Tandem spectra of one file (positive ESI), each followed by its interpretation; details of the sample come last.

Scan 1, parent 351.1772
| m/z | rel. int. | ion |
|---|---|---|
| 267.1342 | 100 | C13H19N2O4+ |
| 86.0966 | 55 | C5H12N+ |
| 315.1554 | 32 | C14H23N2O6+ |
| 164.1073 | 29 | C10H14NO+ |
| 154.0501 | 24 | C7H8NO3+ |
| 297.1447 | 21 | C14H21N2O5+ |
| 84.0810 | 20 | C5H10N+ |
| 333.1660 | 18 | C14H25N2O7+ |
| 189.1239 | 14 | C8H17N2O3+ |
| 268.1376 | 14 |  |
| 72.0811 | 14 | C4H10N+ |
| 230.1390 | 13 | C11H20NO4+ |
| 70.0655 | 12 | C4H8N+ |
| 150.0586 | 10 |  |
Call: Ion C14H27N2O8+, likely [M+H]+ of C14H26N2O8; structure open. Likely class: Carboxylic acids and derivatives. (p = 0.96). Retention 0.4 min.
Chance of each structure for C14H26N2O8 [M+H]+: CC(C)CC(NCC(=O)C(O)C(O)C(O)CO)C(=O)NCC(=O)O (in silico) 10%; CC(C)CC(NC(C=O)C(O)C(O)C(O)CO)C(=O)NCC(=O)O (in silico) 3%; something else 87%

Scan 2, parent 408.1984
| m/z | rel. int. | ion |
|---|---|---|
| 324.1558 | 100 | C15H22N3O5+ |
| 96.0445 | 92 | C5H6NO+ |
| 144.0659 | 81 | C6H10NO3+ |
| 166.0867 | 68 | C9H12NO2+ |
| 212.0922 | 64 | C10H14NO4+ |
| 84.0810 | 62 | C5H10N+ |
| 372.1769 | 51 | C16H26N3O7+ |
| 129.1026 | 49 | C6H13N2O+ |
| 86.0967 | 42 | C5H12N+ |
| 126.0554 | 38 | C6H8NO2+ |
| 354.1664 | 36 | C16H24N3O6+ |
| 120.0811 | 34 | C8H10N+ |
| 229.1186 | 31 | C10H17N2O4+ |
| 187.1082 | 29 | C8H15N2O3+ |
Call: Ion C16H30N3O9+, likely [M+H]+ of C16H29N3O9; structure open. (p = 0.95). Retention 0.5 min.

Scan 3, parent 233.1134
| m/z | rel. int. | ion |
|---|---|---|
| 72.0811 | 100 | C4H10N+ |
| 187.1082 | 99 | C8H15N2O3+ |
| 118.0865 | 50 | C5H12NO2+ |
| 70.0291 | 30 | C3H4NO+ |
| 233.1135 | 22 | precursor |
| 74.0240 | 18 | C2H4NO2+ |
| 88.0394 | 17 | C3H6NO2+ |
| 152.0709 | 16 | C8H10NO2+ |
| 141.1027 | 14 | C7H13N2O+ |
| 86.0966 | 10 | C5H12N+ |
| 188.1287 | 9 |  |
| 188.1117 | 8 |  |
| 170.0815 | 7 | C8H12NO3+ |
| 198.0768 | 7 | C9H12NO4+ |
Call: The ion is C9H17N2O5+. (p = 1.00). Retention 0.4 min.

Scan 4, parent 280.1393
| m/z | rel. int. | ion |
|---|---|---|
| 262.1287 | 100 | C11H20NO6+ |
| 216.1232 | 46 | C10H18NO4+ |
| 244.1181 | 44 | C11H18NO5+ |
| 72.0811 | 23 | C4H10N+ |
| 118.0865 | 22 | C5H12NO2+ |
| 130.0867 | 18 | C6H12NO2+ |
| 234.1338 | 12 | C10H20NO5+ |
| 263.1321 | 12 |  |
| 198.1131 | 11 | C10H16NO3+ |
| 84.0809 | 10 | C5H10N+ |
| 97.0285 | 9 | C5H5O2+ |
| 196.0974 | 8 | C10H14NO3+ |
| 127.0393 | 7 |  |
| 280.1396 | 6 | precursor |
Call: Level 3: related to the [M+H]+ ion of a known compound, CC(C)(C)C(N)C(=O)OCC(=O)C(O)C(O)C(O)CO, with -CH2 (-14.0157 Da). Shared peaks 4, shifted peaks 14. Formula C11H21NO7, [M+H]+. Treat the relationship as a lead only. Retention 0.3 min.

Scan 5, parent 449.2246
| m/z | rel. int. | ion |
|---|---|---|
| 126.0553 | 100 | C6H8NO2+ |
| 246.1451 | 42 | C10H20N3O4+ |
| 84.0446 | 34 | C4H6NO+ |
| 229.1185 | 32 | C10H17N2O4+ |
| 212.0922 | 27 | C10H14NO4+ |
| 86.0966 | 22 | C5H12N+ |
| 204.0871 | 19 | C8H14NO5+ |
| 166.0865 | 16 | C9H12NO2+ |
| 187.1083 | 16 | C8H15N2O3+ |
| 141.1027 | 14 | C7H13N2O+ |
| 200.1400 | 14 | C9H18N3O2+ |
| 138.0555 | 9 | C7H8NO2+ |
| 87.0554 | 7 | C3H7N2O+ |
| 132.1023 | 7 | C6H14NO2+ |
Call: Ion C18H33N4O9+, likely [M+H]+ of C18H32N4O9; structure open. (p = 0.98). Retention 0.5 min.
Chance of each structure for C18H32N4O9 [M+H]+: CC(=O)NC1C(NC(=O)CC(N)C(=O)NC(CC(C)C)C(=O)O)OC(CO)C(O)C1O (in silico) 10%; CCC(C)C(NC(=O)C(N)CC(=O)NC1OC(CO)C(O)C(O)C1NC(C)=O)C(=O)O (in silico) 3%; something else 87%

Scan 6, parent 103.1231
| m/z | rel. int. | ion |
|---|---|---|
| 86.0965 | 100 | C5H12N+ |
| 60.0812 | 13 | C3H10N+ |
| 87.0440 | 6 |  |
| 87.0997 | 6 |  |
| 69.0702 | 5 |  |
Call: The ion is C5H15N2+. Likely class: Organonitrogen compounds. May be an in-source fragment. (p = 1.00). Retention 0.2 min.

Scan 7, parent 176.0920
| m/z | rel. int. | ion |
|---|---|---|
| 72.0811 | 100 | C4H10N+ |
| 70.0655 | 74 | C4H8N+ |
| 116.0709 | 62 | C5H10NO2+ |
| 129.1026 | 60 |  |
| 159.0766 | 49 |  |
| 118.0865 | 49 | C5H12NO2+ |
| 113.0711 | 32 |  |
| 88.0394 | 24 | C3H6NO2+ |
| 130.0867 | 22 | C6H12NO2+ |
| 88.0758 | 20 | C4H10NO+ |
| 130.0503 | 20 | C5H8NO3+ |
| 176.0926 | 19 | precursor |
| 134.0452 | 19 | C4H8NO4+ |
| 112.0395 | 16 | C5H6NO2+ |
Call: Ion C7H14NO4+, likely [M+H]+ of C7H13NO4; structure open. Likely class: Carboxylic acids and derivatives. (p = 0.95). Retention 0.3 min.

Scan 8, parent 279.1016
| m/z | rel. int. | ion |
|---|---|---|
| 150.0587 | 100 | C5H12NO2S+ |
| 133.0322 | 69 | C5H9O2S+ |
| 120.0811 | 58 | C8H10N+ |
| 104.0530 | 57 | C4H10NS+ |
| 84.0446 | 48 | C4H6NO+ |
| 86.0966 | 42 | C5H12N+ |
| 70.0656 | 29 | C4H8N+ |
| 56.0500 | 25 | C3H6N+ |
| 110.0716 | 22 |  |
| 130.0503 | 19 | C5H8NO3+ |
| 84.0810 | 17 | C5H10N+ |
| 262.1288 | 15 |  |
| 156.0769 | 13 |  |
| 279.0988 | 13 | precursor |
Call: [M+H]+ of C10H18N2O5S: gamma-Glutamylmethionine, CSCCC(NC(=O)CCC(N)C(=O)O)C(=O)O. Likely class: Carboxylic acids and derivatives. (p = 0.92). Retention 0.5 min.
Chance of each structure for C10H18N2O5S [M+H]+: gamma-Glutamylmethionine, CSCCC(NC(=O)CCC(N)C(=O)O)C(=O)O 92%; something else 8%

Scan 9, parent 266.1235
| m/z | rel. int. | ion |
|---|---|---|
| 248.1131 | 100 | C10H18NO6+ |
| 152.0709 | 58 | C8H10NO2+ |
| 230.1025 | 45 | C10H16NO5+ |
| 170.0814 | 37 | C8H12NO3+ |
| 266.1238 | 24 | precursor |
| 122.0715 | 21 |  |
| 84.0809 | 16 | C5H10N+ |
| 98.0602 | 16 | C5H8NO+ |
| 86.0602 | 16 | C4H8NO+ |
| 249.1160 | 14 |  |
| 116.0709 | 12 | C5H10NO2+ |
| 128.0710 | 11 | C6H10NO2+ |
| 87.0442 | 11 | C4H7O2+ |
| 130.0866 | 10 | C6H12NO2+ |
Call: Ion C10H20NO7+, likely [M+H]+ of C10H19NO7; structure open. (p = 0.94). Retention 0.3 min.

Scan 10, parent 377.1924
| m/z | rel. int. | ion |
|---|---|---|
| 341.1711 | 100 | C16H25N2O6+ |
| 293.1499 | 92 | C15H21N2O4+ |
| 216.1234 | 83 | C10H18NO4+ |
| 116.0709 | 41 | C5H10NO2+ |
| 150.0917 | 31 | C9H12NO+ |
| 359.1815 | 28 | C16H27N2O7+ |
| 215.1393 | 26 | C10H19N2O3+ |
| 72.0812 | 21 | C4H10N+ |
| 295.1660 | 20 | C15H23N2O4+ |
| 86.0966 | 19 | C5H12N+ |
| 342.1743 | 18 |  |
| 294.1535 | 17 |  |
| 198.1131 | 14 | C10H16NO3+ |
| 377.1918 | 12 | precursor |
Call: Ion C16H29N2O8+, likely [M+H]+ of C16H28N2O8; structure open. Likely class: Carboxylic acids and derivatives. (p = 0.88). Retention 0.5 min.
Chance of each structure for C16H28N2O8 [M+H]+: CC(C)C(NCC(=O)C(O)C(O)C(O)CO)C(=O)N1CCCC1C(=O)O (in silico) 9%; CC(C)C(NCC1(O)OC(CO)C(O)C1O)C(=O)N1CCCC1C(=O)O (in silico) 5%; something else 86%

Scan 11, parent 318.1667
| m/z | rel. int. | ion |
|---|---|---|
| 86.0966 | 100 | C5H12N+ |
| 72.0811 | 25 | C4H10N+ |
| 205.0824 | 22 | C7H13N2O5+ |
| 229.1185 | 16 |  |
| 171.1495 | 12 |  |
| 201.1240 | 11 |  |
| 84.0810 | 7 | C5H10N+ |
| 130.0503 | 6 | C5H8NO3+ |
| 147.0768 | 6 | C5H11N2O3+ |
| 187.1446 | 6 |  |
| 183.1132 | 6 |  |
| 87.0999 | 6 |  |
| 70.0655 | 5 | C4H8N+ |
| 69.0703 | 5 | C5H9+ |
Call: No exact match. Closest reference: Leu-Glu, CC(C)CC(N)C(=O)NC(CCC(=O)O)C(=O)O ([M+H]+ 261.1445), shifted by +57.0215 (+C2H3NO). 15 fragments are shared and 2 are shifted. Ion C13H24N3O6+, neutral C13H23N3O6. The scaffold is a hypothesis. Retention 0.4 min.

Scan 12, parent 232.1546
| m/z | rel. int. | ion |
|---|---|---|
| 86.0966 | 100 | C5H12N+ |
| 85.0286 | 87 | C4H5O2+ |
| 232.1546 | 32 | precursor |
| 173.0813 | 13 | C8H13O4+ |
| 87.0999 | 13 |  |
| 74.0604 | 9 | C3H8NO+ |
| 60.0813 | 8 | C3H10N+ |
| 152.0710 | 7 | C8H10NO2+ |
| 72.0811 | 6 | C4H10N+ |
| 69.0703 | 3 |  |
| 86.0319 | 3 |  |
Call: Lipid: CAR 4:0 (C11H21NO4, [M+H]+). Retention 0.7 min.

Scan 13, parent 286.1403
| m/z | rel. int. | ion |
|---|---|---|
| 116.0709 | 100 | C5H10NO2+ |
| 70.0655 | 88 | C4H8N+ |
| 199.1084 | 66 | C9H15N2O3+ |
| 143.0820 | 57 | C6H11N2O2+ |
| 171.0767 | 50 | C7H11N2O3+ |
| 121.0651 | 42 | C8H9O+ |
| 151.0618 | 41 |  |
| 86.0966 | 33 | C5H12N+ |
| 84.0810 | 33 | C5H10N+ |
| 187.1083 | 30 | C8H15N2O3+ |
| 174.9919 | 25 |  |
| 269.1134 | 24 | C12H17N2O5+ |
| 72.0812 | 22 | C4H10N+ |
| 100.0759 | 21 | C5H10NO+ |
Call: Ion C12H20N3O5+, likely [M+H]+ of C12H19N3O5; structure open. Likely class: Carboxylic acids and derivatives. (p = 0.78). Retention 0.4 min.
Chance of each structure: NCC(=O)N1CC(O)CC1C(=O)N1CCCC1C(=O)O as [M+H]+ 5%; Ser-Thr-Pro, CC(O)C(NC(=O)C(N)CO)C(=O)N1CCCC1C(=O)O as [M+H-H2O]+ 4%; C=C(NC(=O)C(N)C(C)O)C(=O)N1CCCC1C(=O)O as [M+H]+ (in silico) 4%; something else 87%

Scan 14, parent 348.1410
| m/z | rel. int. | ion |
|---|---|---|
| 72.0811 | 100 | C4H10N+ |
| 86.0966 | 73 | C5H12N+ |
| 88.0395 | 65 | C3H6NO2+ |
| 185.0562 | 55 | C7H9N2O4+ |
| 118.0865 | 52 | C5H12NO2+ |
| 231.0614 | 49 | C8H11N2O6+ |
| 187.1446 | 46 | C9H19N2O2+ |
| 158.0450 | 33 | C6H8NO4+ |
| 205.0824 | 33 | C7H13N2O5+ |
| 70.0291 | 31 | C3H4NO+ |
| 130.0503 | 28 | C5H8NO3+ |
| 74.0604 | 26 | C3H8NO+ |
| 187.1082 | 23 | C8H15N2O3+ |
| 129.1026 | 22 | C6H13N2O+ |
Call: Ion C13H22N3O8+, likely [M+H]+ of C13H21N3O8; structure open. (p = 0.97). Retention 0.4 min.
Chance of each structure for C13H21N3O8 [M+H]+: Asp-Asp-Val, CC(C)C(NC(=O)C(CC(=O)O)NC(=O)C(N)CC(=O)O)C(=O)O 47%; something else 53%

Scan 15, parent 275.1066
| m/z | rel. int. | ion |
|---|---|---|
| 116.0709 | 100 | C5H10NO2+ |
| 245.0956 | 87 | C10H17N2O3S+ |
| 132.0482 | 44 | C5H10NOS+ |
| 86.0966 | 43 | C5H12N+ |
| 275.1062 | 43 | precursor |
| 230.1389 | 41 |  |
| 257.0957 | 38 | C11H17N2O3S+ |
| 102.0374 | 35 | C4H8NS+ |
| 70.0655 | 28 | C4H8N+ |
| 173.1288 | 26 | C8H17N2O2+ |
| 121.0652 | 25 | C8H9O+ |
| 258.1338 | 23 |  |
| 143.1183 | 23 | C7H15N2O+ |
| 84.0810 | 23 | C5H10N+ |
Call: Ion C11H19N2O4S+, likely [M+H]+ of C11H18N2O4S; structure open. Likely class: Carboxylic acids and derivatives. (p = 0.91). Retention 0.4 min.

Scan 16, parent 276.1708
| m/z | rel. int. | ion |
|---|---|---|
| 259.1444 | 100 | C15H19N2O2+ |
| 276.1711 | 68 | precursor |
| 84.0810 | 38 | C5H10N+ |
| 120.0811 | 35 | C8H10N+ |
| 175.0870 | 25 | C10H11N2O+ |
| 86.0966 | 23 | C5H12N+ |
| 260.1481 | 17 |  |
| 129.1025 | 16 | C6H13N2O+ |
| 231.1498 | 14 | C14H19N2O+ |
| 91.0543 | 13 | C7H7+ |
| 121.0651 | 13 | C8H9O+ |
| 130.0656 | 12 | C9H8N+ |
| 132.1024 | 10 | C6H14NO2+ |
| 128.1438 | 10 | C8H18N+ |
Call: The ion is C15H22N3O2+. Likely class: Carboxylic acids and derivatives. (p = 1.00). Retention 0.6 min.
Chance of each structure for C15H21N3O2 [M+H]+: 3-(4-aminobutyl)-6-benzylpiperazine-2,5-dione, NCCCCC1NC(=O)C(Cc2ccccc2)NC1=O 41%; something else 59%

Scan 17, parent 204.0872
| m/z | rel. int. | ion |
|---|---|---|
| 158.1178 | 100 |  |
| 140.0711 | 48 | C7H10NO2+ |
| 130.0503 | 46 | C5H8NO3+ |
| 138.0555 | 45 | C7H8NO2+ |
| 86.0602 | 35 | C4H8NO+ |
| 144.0659 | 33 | C6H10NO3+ |
| 84.0446 | 33 | C4H6NO+ |
| 126.0554 | 31 | C6H8NO2+ |
| 120.0811 | 29 |  |
| 86.0966 | 24 | C5H12N+ |
| 186.0766 | 23 | C8H12NO4+ |
| 112.1123 | 20 |  |
| 168.0658 | 20 | C8H10NO3+ |
| 97.0286 | 20 | C5H5O2+ |
Call: C8H13NO5, [M+H]+, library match (level 2). SMILES CCC(=O)NC(CCC(=O)O)C(=O)O. Retention 0.4 min.

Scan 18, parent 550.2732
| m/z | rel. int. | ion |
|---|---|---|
| 126.0554 | 100 | C6H8NO2+ |
| 200.1401 | 84 | C9H18N3O2+ |
| 228.1347 | 71 | C10H18N3O3+ |
| 86.0966 | 45 | C5H12N+ |
| 84.0446 | 38 | C4H6NO+ |
| 204.0873 | 25 | C8H14NO5+ |
| 183.1134 | 16 | C9H15N2O2+ |
| 329.1822 | 16 |  |
| 155.1182 | 15 | C8H15N2O+ |
| 138.0556 | 10 | C7H8NO2+ |
| 347.1933 | 9 | C14H27N4O6+ |
| 201.1439 | 9 |  |
| 229.1388 | 7 |  |
| 186.0766 | 7 | C8H12NO4+ |
Call: Ion C22H40N5O11+, likely [M+H]+ of C22H39N5O11; structure open. (p = 0.99). Retention 0.5 min.
Chance of each structure for C22H39N5O11 [M+H]+: CCC(C)C(NC(=O)C(N)CC(=O)NC1OC(CO)C(O)C(O)C1NC(C)=O)C(=O)NC(C(=O)O)C(C)O (in silico) 8%; CCC(C)C(NC(=O)C(N)CC(N)=O)C(=O)NC(C(=O)O)C(C)OC1OC(CO)C(O)C(O)C1NC(C)=O (in silico) 3%; something else 89%

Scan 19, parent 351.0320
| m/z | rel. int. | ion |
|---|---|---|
| 182.0274 | 100 | C8H8NO2S+ |
| 140.0170 | 99 | C6H6NOS+ |
| 271.0749 | 45 | C11H15N2O4S+ |
| 208.0432 | 43 | C10H10NO2S+ |
| 225.0695 | 13 | C10H13N2O2S+ |
| 254.0484 | 12 | C11H12NO4S+ |
| 183.0311 | 10 |  |
| 166.0324 | 9 | C8H8NOS+ |
| 267.1342 | 8 |  |
| 141.0204 | 8 |  |
| 209.0468 | 6 |  |
| 272.0786 | 6 |  |
| 86.0966 | 5 | C5H12N+ |
| 136.0761 | 4 | C8H10NO+ |
Call: Ion C11H15N2O7S2+, likely [M+H]+ of C11H14N2O7S2; structure open. Likely class: Carboxylic acids and derivatives. (p = 0.98). Retention 0.6 min.
Chance of each structure for C11H14N2O7S2 [M+H]+: CC(=O)Nc1ccc(OS(=O)(=O)O)c(SCC(N)C(=O)O)c1 (in silico) 20%; something else 80%

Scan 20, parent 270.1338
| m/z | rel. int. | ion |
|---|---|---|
| 252.1233 | 100 | C13H18NO4+ |
| 121.0651 | 94 | C8H9O+ |
| 132.0659 | 16 | C5H10NO3+ |
| 253.1277 | 15 |  |
| 270.1335 | 14 | precursor |
| 122.0685 | 8 |  |
| 195.0771 | 7 |  |
| 110.0715 | 6 |  |
| 70.0655 | 4 | C4H8N+ |
| 156.0770 | 4 |  |
| 84.0810 | 4 | C5H10N+ |
| 72.0811 | 4 |  |
| 136.0762 | 3 |  |
| 182.0817 | 3 |  |
Call: Ion C13H20NO5+, likely [M+H]+ of C13H19NO5; structure open. (p = 0.96). Retention 0.4 min.

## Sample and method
Source: Homo sapiens
Mass spectrometer: Q Exactive
Preparation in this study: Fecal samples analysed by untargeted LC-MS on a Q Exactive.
Clinical group: inflammatory bowel disease
Material: feces
Title: IBD Stool Samples Metabolomics
